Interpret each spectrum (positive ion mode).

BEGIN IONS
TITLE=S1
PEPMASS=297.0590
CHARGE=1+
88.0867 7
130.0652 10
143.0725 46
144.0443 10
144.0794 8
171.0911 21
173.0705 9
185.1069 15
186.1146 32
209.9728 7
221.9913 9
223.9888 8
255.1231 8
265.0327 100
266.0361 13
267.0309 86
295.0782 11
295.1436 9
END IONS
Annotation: Assigned ions: 265.0327 C12H14BrN2+, 221.9913 C10H9BrN+, 185.1069 C12H13N2+, 171.0911 C11H11N2+, 144.0443 C9H6NO+, 130.0652 C9H8N+. C13H18BrN2O+; most likely C13H17BrN2O as [M+H]+. No structure assigned. RT 347 s.

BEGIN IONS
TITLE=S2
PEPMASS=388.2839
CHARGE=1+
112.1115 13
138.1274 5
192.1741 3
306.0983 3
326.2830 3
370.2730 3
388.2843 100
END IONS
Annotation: Fragment formulas: 370.2730 C24H36NO2+, 326.2830 C23H36N+, 192.1741 C13H22N+, 138.1274 C9H16N+, 112.1115 C7H14N+. Composition C24H38NO3+; not identified further. RT 341 s.

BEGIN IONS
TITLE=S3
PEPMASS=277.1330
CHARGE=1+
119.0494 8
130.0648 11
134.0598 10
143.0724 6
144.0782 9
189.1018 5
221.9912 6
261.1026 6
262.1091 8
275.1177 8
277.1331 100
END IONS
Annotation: Fragment formulas: 261.1026 C17H13N2O+, 189.1018 C11H13N2O+, 134.0598 C8H8NO+, 130.0648 C9H8N+, 119.0494 C8H7O+. Composition C18H17N2O+; not identified further. RT 343 s.

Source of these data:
Sample origin: Smenospongia (sponge)
Method: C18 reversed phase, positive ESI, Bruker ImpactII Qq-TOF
Extract: dichloromethane-methanol (1:1)
Material: frozen sponge tissue
Setting: Florida Keys
Project: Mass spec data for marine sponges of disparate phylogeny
Keywords: Marine sponge, Natural products
MassIVE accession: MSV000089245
